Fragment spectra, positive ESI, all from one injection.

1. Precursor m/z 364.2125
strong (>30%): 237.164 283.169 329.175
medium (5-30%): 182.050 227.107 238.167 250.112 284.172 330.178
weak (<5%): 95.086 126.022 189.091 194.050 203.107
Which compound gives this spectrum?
Likely formula C20H26O5 ([M+NH4]+, ion C20H30NO5+). Likely class: Prenol lipids. Eluted at 3.9 min.
Structure candidates for C20H26O5 [M+NH4]+, most likely first: CC(C(=O)O)c1ccc2c(c1)C(O)CC1C(C)(C(=O)O)CCCC21C (in silico): 8% | CC(CO)c1ccc2c(c1)C(=O)CC1C(C)(C(=O)O)CCC(O)C21C: 5% | other: 87%
Peak assignments: 189.091 C12H13O2+ | 203.107 C13H15O2+ | 237.164 C18H21+ | 283.169 C19H23O2+ | 329.175 C20H25O4+

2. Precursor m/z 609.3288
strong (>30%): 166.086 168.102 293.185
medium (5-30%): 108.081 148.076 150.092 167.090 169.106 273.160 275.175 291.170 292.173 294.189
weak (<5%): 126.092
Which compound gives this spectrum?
Composition C33H45N4O7+; not identified further. Likely class: Tetrapyrroles and derivatives. Eluted at 3.9 min.
Peak assignments: 108.081 C7H10N+ | 148.076 C9H10NO+ | 150.092 C9H12NO+ | 166.086 C9H12NO2+ | 168.102 C9H14NO2+ | 273.160 C16H21N2O2+ | 275.175 C16H23N2O2+ | 291.170 C16H23N2O3+ | 293.185 C16H25N2O3+

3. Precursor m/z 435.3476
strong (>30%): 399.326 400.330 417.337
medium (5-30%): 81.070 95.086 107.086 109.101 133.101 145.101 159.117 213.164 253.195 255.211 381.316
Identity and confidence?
Composition C27H47O4+; not identified further. Eluted at 3.9 min.
Peak assignments: 81.070 C6H9+ | 95.086 C7H11+ | 107.086 C8H11+ | 109.101 C8H13+ | 133.101 C10H13+ | 145.101 C11H13+ | 159.117 C12H15+ | 213.164 C16H21+ | 381.316 C27H41O+ | 399.326 C27H43O2+ | 417.337 C27H45O3+

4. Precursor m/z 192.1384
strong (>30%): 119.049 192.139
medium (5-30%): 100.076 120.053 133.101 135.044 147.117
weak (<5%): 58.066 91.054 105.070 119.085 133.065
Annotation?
Composition C12H18NO+; not identified further. Eluted at 3.9 min.
Peak assignments: 91.054 C7H7+ | 100.076 C5H10NO+ | 105.070 C8H9+ | 119.049 C8H7O+ | 133.101 C10H13+ | 147.117 C11H15+ | 192.139 C12H18NO+ precursor

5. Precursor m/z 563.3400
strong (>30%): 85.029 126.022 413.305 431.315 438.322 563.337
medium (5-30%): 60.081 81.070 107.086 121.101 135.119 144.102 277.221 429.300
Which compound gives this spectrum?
Likely formula C27H50N2O8S ([M+H]+, ion C27H51N2O8S+). Eluted at 4.1 min.
Structure candidates for C27H50N2O8S [M+H]+, most likely first: C[N+](C)(C)CC(CC(=O)[O-])OC(=O)CCCCCCCC=CCCCCCCCC(=O)NCCS(=O)(=O)O (in silico): 19% | other: 81%
Peak assignments: 60.081 C3H10N+ | 81.070 C6H9+ | 85.029 C4H5O2+ | 107.086 C8H11+ | 121.101 C9H13+ | 126.022 C2H8NO3S+ | 144.102 C7H14NO2+ | 277.221 C15H33O2S+ | 438.322 C25H44NO5+ | 563.337 C27H51N2O8S+ precursor

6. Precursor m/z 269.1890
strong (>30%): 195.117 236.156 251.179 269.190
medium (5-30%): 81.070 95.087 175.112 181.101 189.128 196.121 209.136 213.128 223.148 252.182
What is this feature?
Composition C19H25O+; not identified further. Eluted at 4.1 min.
Peak assignments: 81.070 C6H9+ | 95.087 C7H11+ | 175.112 C12H15O+ | 181.101 C14H13+ | 189.128 C13H17O+ | 195.117 C15H15+ | 213.128 C15H17O+ | 223.148 C17H19+ | 236.156 C18H20+• | 251.179 C19H23+ | 269.190 C19H25O+ precursor

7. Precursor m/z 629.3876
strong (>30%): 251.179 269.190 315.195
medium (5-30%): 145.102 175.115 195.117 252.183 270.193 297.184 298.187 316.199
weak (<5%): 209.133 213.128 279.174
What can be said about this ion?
Composition C40H53O6+; not identified further. Eluted at 4.1 min.
Peak assignments: 145.102 C11H13+ | 195.117 C15H15+ | 213.128 C15H17O+ | 251.179 C19H23+ | 269.190 C19H25O+ | 279.174 C20H23O+ | 297.184 C20H25O2+ | 315.195 C20H27O3+

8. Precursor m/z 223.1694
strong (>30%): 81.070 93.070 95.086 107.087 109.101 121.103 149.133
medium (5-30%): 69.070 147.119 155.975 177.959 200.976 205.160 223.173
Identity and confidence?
Composition C14H23O2+; not identified further. Eluted at 4.1 min.
Peak assignments: 69.070 C5H9+ | 81.070 C6H9+ | 93.070 C7H9+ | 95.086 C7H11+ | 109.101 C8H13+ | 149.133 C11H17+ | 205.160 C14H21O+

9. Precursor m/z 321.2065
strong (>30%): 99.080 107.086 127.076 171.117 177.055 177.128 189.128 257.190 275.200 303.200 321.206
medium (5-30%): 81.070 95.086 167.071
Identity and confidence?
Likely formula C19H28O4 ([M+H]+, ion C19H29O4+). Eluted at 4.2 min.
Peak assignments: 81.070 C6H9+ | 95.086 C7H11+ | 99.080 C6H11O+ | 107.086 C8H11+ | 127.076 C7H11O2+ | 167.071 C9H11O3+ | 171.117 C13H15+ | 177.055 C10H9O3+ | 177.128 C12H17O+ | 189.128 C13H17O+ | 257.190 C18H25O+ | 275.200 C18H27O2+ | 321.206 C19H29O4+ precursor

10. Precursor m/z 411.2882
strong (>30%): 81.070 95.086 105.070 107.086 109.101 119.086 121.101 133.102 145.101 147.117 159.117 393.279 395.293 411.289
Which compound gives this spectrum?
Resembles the [M+H-H2O]+ spectrum of 9-acetyl-17-hydroxy-10,14-dimethyl-20-oxahexacyclo[11.9.0.0<2,10>.0<4,9>.0<14, 19>.0<19,21>]docosane (CC(=O)C12CCCCC1CC1C3CC4OC45CC(O)CCC5(C)C3CCC12C, m/z 369.2788); the precursor differs by +C2H2O. That gives C27H39O3+. Treat the relationship as a lead only. Eluted at 4.3 min.
Peak assignments: 81.070 C6H9+ | 95.086 C7H11+ | 105.070 C8H9+ | 107.086 C8H11+ | 109.101 C8H13+ | 119.086 C9H11+ | 121.101 C9H13+ | 133.102 C10H13+ | 145.101 C11H13+ | 147.117 C11H15+ | 159.117 C12H15+ | 393.279 C27H37O2+ | 411.289 C27H39O3+ precursor

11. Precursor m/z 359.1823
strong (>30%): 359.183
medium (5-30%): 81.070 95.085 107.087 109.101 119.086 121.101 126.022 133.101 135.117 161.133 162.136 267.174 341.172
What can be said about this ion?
Likely formula C19H28O5 ([M+Na]+, ion C19H28NaO5+). Eluted at 4.4 min.
Peak assignments: 81.070 C6H9+ | 95.085 C7H11+ | 107.087 C8H11+ | 109.101 C8H13+ | 119.086 C9H11+ | 121.101 C9H13+ | 133.101 C10H13+ | 135.117 C10H15+ | 161.133 C12H17+ | 341.172 C19H26NaO4+ | 359.183 C19H28NaO5+ precursor

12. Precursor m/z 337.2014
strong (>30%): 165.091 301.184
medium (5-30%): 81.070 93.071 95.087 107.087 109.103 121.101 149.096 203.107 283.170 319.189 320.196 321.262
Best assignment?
Likely formula C19H28O5 ([M+H]+, ion C19H29O5+). Eluted at 4.4 min.
Peak assignments: 81.070 C6H9+ | 93.071 C7H9+ | 95.087 C7H11+ | 121.101 C9H13+ | 149.096 C10H13O+ | 165.091 C10H13O2+ | 203.107 C13H15O2+ | 283.170 C19H23O2+ | 319.189 C19H27O4+

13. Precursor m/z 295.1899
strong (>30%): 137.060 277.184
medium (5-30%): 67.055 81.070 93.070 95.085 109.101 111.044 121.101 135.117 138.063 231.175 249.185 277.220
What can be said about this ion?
Composition C17H27O4+; not identified further. Eluted at 4.5 min.
Peak assignments: 67.055 C5H7+ | 81.070 C6H9+ | 93.070 C7H9+ | 95.085 C7H11+ | 109.101 C8H13+ | 111.044 C6H7O2+ | 121.101 C9H13+ | 135.117 C10H15+ | 137.060 C8H9O2+ | 231.175 C16H23O+ | 249.185 C16H25O2+

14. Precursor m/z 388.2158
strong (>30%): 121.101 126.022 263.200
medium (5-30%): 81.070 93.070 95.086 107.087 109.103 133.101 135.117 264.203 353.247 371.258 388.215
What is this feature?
Level 3: related to FA 18:3 amide of taurine, with +O -CH2 (+1.9793 Da). Likely C19H33NO5S, observed as [M+H]+. The formula is firmer than the structure. Eluted at 4.5 min.
Peak assignments: 81.070 C6H9+ | 93.070 C7H9+ | 95.086 C7H11+ | 121.101 C9H13+ | 126.022 C2H8NO3S+ | 133.101 C10H13+ | 135.117 C10H15+ | 263.200 C17H27O2+ | 388.215 C19H34NO5S+ precursor

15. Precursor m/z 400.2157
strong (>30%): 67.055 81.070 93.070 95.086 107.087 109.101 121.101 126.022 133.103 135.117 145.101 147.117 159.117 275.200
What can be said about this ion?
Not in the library, but it fragments like FA 18:3 amide of taurine offset by +13.9793 = +O -H2. That gives C20H33NO5S ([M+H]+). Treat the relationship as a lead only. Eluted at 4.5 min.
Peak assignments: 81.070 C6H9+ | 93.070 C7H9+ | 95.086 C7H11+ | 109.101 C8H13+ | 121.101 C9H13+ | 126.022 C2H8NO3S+ | 135.117 C10H15+ | 145.101 C11H13+ | 147.117 C11H15+ | 159.117 C12H15+ | 275.200 C18H27O2+

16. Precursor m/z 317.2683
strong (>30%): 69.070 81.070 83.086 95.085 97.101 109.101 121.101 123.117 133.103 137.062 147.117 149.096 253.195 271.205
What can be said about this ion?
Likely formula C18H36O4 ([M+H]+, ion C18H37O4+). Eluted at 4.6 min.
Peak assignments: 69.070 C5H9+ | 81.070 C6H9+ | 83.086 C6H11+ | 95.085 C7H11+ | 97.101 C7H13+ | 109.101 C8H13+ | 121.101 C9H13+ | 123.117 C9H15+ | 147.117 C11H15+ | 149.096 C10H13O+

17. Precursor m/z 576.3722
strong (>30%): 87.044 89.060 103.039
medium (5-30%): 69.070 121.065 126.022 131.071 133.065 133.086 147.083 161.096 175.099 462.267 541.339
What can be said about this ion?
Likely formula C29H50O10 ([M+NH4]+, ion C29H54NO10+). Eluted at 4.6 min.
Peak assignments: 69.070 C5H9+ | 87.044 C4H7O2+ | 89.060 C4H9O2+ | 103.039 C4H7O3+ | 121.065 C8H9O+ | 131.071 C6H11O3+ | 133.065 C9H9O+ | 133.086 C6H13O3+ | 161.096 C11H13O+ | 175.099 C11H13NO+• | 462.267 C22H40NO9+ | 541.339 C29H49O9+

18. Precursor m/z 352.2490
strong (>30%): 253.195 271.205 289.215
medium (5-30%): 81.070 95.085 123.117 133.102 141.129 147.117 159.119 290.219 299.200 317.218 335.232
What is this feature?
Likely formula C20H30O4 ([M+NH4]+, ion C20H34NO4+). Eluted at 4.6 min.
Peak assignments: 81.070 C6H9+ | 95.085 C7H11+ | 123.117 C9H15+ | 133.102 C10H13+ | 147.117 C11H15+ | 253.195 C19H25+ | 271.205 C19H27O+ | 289.215 C19H29O2+ | 299.200 C20H27O2+

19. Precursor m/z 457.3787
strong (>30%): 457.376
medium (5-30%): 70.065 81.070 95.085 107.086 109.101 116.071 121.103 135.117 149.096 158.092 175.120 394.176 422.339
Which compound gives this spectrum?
Likely formula C24H48N4O4 ([M+H]+, ion C24H49N4O4+). Eluted at 4.7 min.
Structure candidates for C24H48N4O4 [M+H]+, most likely first: CCCCCCCCCCCCCCCC(O)CC(=O)NC(CCCNC(=N)N)C(=O)O (in silico): 6% | CCCCCCC(O)CCCCCCCCCCC(=O)NC(CCCNC(=N)N)C(=O)O (in silico): 5% | other: 89%
Peak assignments: 70.065 C4H8N+ | 81.070 C6H9+ | 95.085 C7H11+ | 107.086 C8H11+ | 109.101 C8H13+ | 116.071 C5H10NO2+ | 135.117 C10H15+ | 149.096 C10H13O+ | 158.092 C6H12N3O2+ | 175.120 C6H15N4O2+ | 422.339 C24H44N3O3+ | 457.376 C24H49N4O4+ precursor

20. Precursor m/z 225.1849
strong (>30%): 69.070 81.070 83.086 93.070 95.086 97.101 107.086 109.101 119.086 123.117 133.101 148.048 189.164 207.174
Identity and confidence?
Composition C14H25O2+; not identified further. Eluted at 4.7 min.
Peak assignments: 69.070 C5H9+ | 81.070 C6H9+ | 83.086 C6H11+ | 93.070 C7H9+ | 95.086 C7H11+ | 97.101 C7H13+ | 107.086 C8H11+ | 109.101 C8H13+ | 119.086 C9H11+ | 123.117 C9H15+ | 189.164 C14H21+ | 207.174 C14H23O+

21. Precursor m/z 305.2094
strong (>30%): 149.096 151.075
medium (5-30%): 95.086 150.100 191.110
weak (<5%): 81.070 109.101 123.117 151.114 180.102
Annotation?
Level 3: related to the [M+H]+ ion of 5'-Carboxy-alpha-chromanol, Cc1c(C)c2c(c(C)c1O)CCC(C)(CCCC(C)C(=O)O)O2, with -O (-15.9949 Da). That gives C19H28O3 ([M+H]+). The scaffold is a hypothesis. Eluted at 4.7 min.
Peak assignments: 81.070 C6H9+ | 95.086 C7H11+ | 109.101 C8H13+ | 123.117 C9H15+ | 149.096 C10H13O+

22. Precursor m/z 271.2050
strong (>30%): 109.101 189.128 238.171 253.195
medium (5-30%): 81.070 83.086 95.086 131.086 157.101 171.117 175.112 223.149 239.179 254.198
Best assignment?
Composition C19H27O+; not identified further. Eluted at 4.7 min.
Peak assignments: 81.070 C6H9+ | 83.086 C6H11+ | 95.086 C7H11+ | 109.101 C8H13+ | 131.086 C10H11+ | 157.101 C12H13+ | 171.117 C13H15+ | 175.112 C12H15O+ | 189.128 C13H17O+ | 223.149 C17H19+ | 238.171 C18H22+• | 239.179 C18H23+ | 253.195 C19H25+

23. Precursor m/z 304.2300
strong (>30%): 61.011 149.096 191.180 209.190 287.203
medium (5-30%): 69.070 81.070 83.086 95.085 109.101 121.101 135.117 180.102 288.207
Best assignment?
Composition C16H34NO2S+; not identified further. Eluted at 4.7 min.
Peak assignments: 61.011 C2H5S+ | 69.070 C5H9+ | 81.070 C6H9+ | 83.086 C6H11+ | 95.085 C7H11+ | 109.101 C8H13+ | 121.101 C9H13+ | 135.117 C10H15+ | 149.096 C10H13O+ | 191.180 C14H23+ | 209.190 C14H25O+ | 287.203 C16H31O2S+

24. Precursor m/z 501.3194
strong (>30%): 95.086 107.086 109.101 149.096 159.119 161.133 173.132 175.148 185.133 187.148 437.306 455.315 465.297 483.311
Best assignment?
Likely formula C30H44O6 ([M+H]+, ion C30H45O6+). Eluted at 4.8 min.
Structure candidates for C30H44O6 [M+H]+, most likely first: Diospyric acid a, C=C1CCC2(C(=O)O)CCC3(C)C(=CCC4C5(C)CCC(O)C(C)(C(=O)O)C5CCC43C)C2C1(C)O: 8% | CC1=C(C)C2C3=CCC4C5(C)CC(O)C(O)C(C)(C(=O)O)C5CCC4(C)C3(C)CCC2C(C(=O)O)C1: 4% | CC1CC(=O)C2(C)CCC3(C)C(=C(O)C(=O)C4C5(C)CCC(O)C(C)(C(=O)O)C5CCC43C)C2C1C: 4% | CC1(C)C=C2C3=CCC4C5(C)CC(O)C(O)C(C)(C(=O)O)C5CCC4(C)C3(C)CCC2(C(=O)O)CC1: 3% | other: 81%
Peak assignments: 95.086 C7H11+ | 107.086 C8H11+ | 109.101 C8H13+ | 149.096 C10H13O+ | 161.133 C12H17+ | 173.132 C13H17+ | 175.148 C13H19+ | 185.133 C14H17+ | 187.148 C14H19+ | 437.306 C29H41O3+ | 455.315 C29H43O4+ | 465.297 C30H41O4+ | 483.311 C30H43O5+

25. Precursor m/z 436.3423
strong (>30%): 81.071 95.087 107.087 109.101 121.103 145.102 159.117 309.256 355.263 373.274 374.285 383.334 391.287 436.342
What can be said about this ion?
Composition C26H46NO4+; not identified further. Eluted at 4.8 min.
Peak assignments: 81.071 C6H9+ | 95.087 C7H11+ | 107.087 C8H11+ | 109.101 C8H13+ | 145.102 C11H13+ | 159.117 C12H15+ | 309.256 C23H33+ | 355.263 C24H35O2+ | 373.274 C24H37O3+ | 391.287 C24H39O4+ | 436.342 C26H46NO4+ precursor

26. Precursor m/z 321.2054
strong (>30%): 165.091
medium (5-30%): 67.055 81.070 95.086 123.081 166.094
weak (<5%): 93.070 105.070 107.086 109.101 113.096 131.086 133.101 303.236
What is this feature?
Putatively 5'-Carboxy-alpha-chromanol (C19H28O4, [M+H]+): Cc1c(C)c2c(c(C)c1O)CCC(C)(CCCC(C)C(=O)O)O2 Isomers are not excluded. Eluted at 4.9 min.
Peak assignments: 67.055 C5H7+ | 81.070 C6H9+ | 93.070 C7H9+ | 95.086 C7H11+ | 105.070 C8H9+ | 107.086 C8H11+ | 109.101 C8H13+ | 113.096 C7H13O+ | 123.081 C8H11O+ | 131.086 C10H11+ | 133.101 C10H13+ | 165.091 C10H13O2+

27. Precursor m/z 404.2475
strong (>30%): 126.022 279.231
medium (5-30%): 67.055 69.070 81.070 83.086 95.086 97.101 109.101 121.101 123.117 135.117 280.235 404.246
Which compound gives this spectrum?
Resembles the [M+H]+ spectrum of FA 18:3 amide of taurine (m/z 386.2360); the precursor differs by +H2O. That gives C20H38NO5S+. Treat the relationship as a lead only. Eluted at 5.1 min.
Peak assignments: 67.055 C5H7+ | 81.070 C6H9+ | 95.086 C7H11+ | 109.101 C8H13+ | 121.101 C9H13+ | 123.117 C9H15+ | 126.022 C2H8NO3S+ | 135.117 C10H15+ | 279.231 C18H31O2+ | 404.246 C20H38NO5S+ precursor

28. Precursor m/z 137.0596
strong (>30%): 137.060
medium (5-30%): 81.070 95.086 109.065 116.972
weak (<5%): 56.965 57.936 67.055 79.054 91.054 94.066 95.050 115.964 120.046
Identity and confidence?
Composition C8H9O2+; not identified further. Eluted at 5.1 min.
Peak assignments: 67.055 C5H7+ | 79.054 C6H7+ | 81.070 C6H9+ | 91.054 C7H7+ | 95.050 C6H7O+ | 109.065 C7H9O+ | 137.060 C8H9O2+ precursor

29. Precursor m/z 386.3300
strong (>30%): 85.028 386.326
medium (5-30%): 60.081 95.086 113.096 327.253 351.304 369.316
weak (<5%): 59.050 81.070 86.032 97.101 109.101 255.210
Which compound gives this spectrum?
Composition C22H44NO4+; not identified further. Eluted at 5.1 min.
Peak assignments: 59.050 C3H7O+ | 60.081 C3H10N+ | 81.070 C6H9+ | 85.028 C4H5O2+ | 95.086 C7H11+ | 97.101 C7H13+ | 113.096 C7H13O+ | 255.210 C19H27+ | 327.253 C19H35O4+ | 386.326 C22H44NO4+ precursor

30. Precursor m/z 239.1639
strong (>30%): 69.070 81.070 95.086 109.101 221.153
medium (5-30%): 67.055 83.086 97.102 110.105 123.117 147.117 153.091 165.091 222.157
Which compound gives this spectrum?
Composition C14H23O3+; not identified further. Eluted at 5.1 min.
Peak assignments: 67.055 C5H7+ | 69.070 C5H9+ | 81.070 C6H9+ | 83.086 C6H11+ | 95.086 C7H11+ | 97.102 C7H13+ | 109.101 C8H13+ | 123.117 C9H15+ | 147.117 C11H15+ | 153.091 C9H13O2+ | 165.091 C10H13O2+ | 221.153 C14H21O2+

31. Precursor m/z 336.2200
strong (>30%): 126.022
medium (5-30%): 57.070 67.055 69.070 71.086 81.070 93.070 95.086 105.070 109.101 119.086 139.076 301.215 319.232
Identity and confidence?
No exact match. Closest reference: FA 15:1 amide of taurine ([M+H]+ 348.2203), shifted by -12.0000 (-C). Likely C16H33NO4S, observed as [M+H]+. The formula is firmer than the structure. Eluted at 5.1 min.
Peak assignments: 57.070 C4H9+ | 67.055 C5H7+ | 69.070 C5H9+ | 71.086 C5H11+ | 81.070 C6H9+ | 93.070 C7H9+ | 95.086 C7H11+ | 109.101 C8H13+ | 126.022 C2H8NO3S+

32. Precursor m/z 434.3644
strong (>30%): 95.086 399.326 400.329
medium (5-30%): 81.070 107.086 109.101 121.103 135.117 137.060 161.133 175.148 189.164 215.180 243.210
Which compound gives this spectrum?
Composition C27H48NO3+; not identified further. Likely class: Steroids and steroid derivatives. Eluted at 5.2 min.
Structure candidates for C27H44O3 [M+NH4]+, most likely first: 3-hydroxy-5-cholestenoic acid, CC(CCCC(C)C1CCC2C3CC=C4CC(O)CCC4(C)C3CCC12C)C(=O)O: 30% | other: 70%
Peak assignments: 81.070 C6H9+ | 95.086 C7H11+ | 107.086 C8H11+ | 109.101 C8H13+ | 135.117 C10H15+ | 137.060 C8H9O2+ | 161.133 C12H17+ | 175.148 C13H19+ | 189.164 C14H21+ | 215.180 C16H23+ | 243.210 C18H27+ | 399.326 C27H43O2+

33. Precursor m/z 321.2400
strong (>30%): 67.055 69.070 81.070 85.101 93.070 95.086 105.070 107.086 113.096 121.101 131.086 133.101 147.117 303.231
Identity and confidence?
Composition C18H34NaO3+; not identified further. This ion alone may not settle the call. Eluted at 5.2 min.
Peak assignments: 67.055 C5H7+ | 69.070 C5H9+ | 81.070 C6H9+ | 85.101 C6H13+ | 93.070 C7H9+ | 95.086 C7H11+ | 105.070 C8H9+ | 107.086 C8H11+ | 113.096 C7H13O+ | 121.101 C9H13+ | 131.086 C10H11+ | 133.101 C10H13+ | 147.117 C11H15+ | 303.231 C18H32NaO2+

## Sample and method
Source: Mus musculus
Instrument: Q Exactive
Health: healthy
Treatment: air (control)
Material: feces
Medium: high-fat diet
Genotype: Ldlr knockout
Method: RPLC positive mode Q Exactive
Time: age 10.5 weeks
Study: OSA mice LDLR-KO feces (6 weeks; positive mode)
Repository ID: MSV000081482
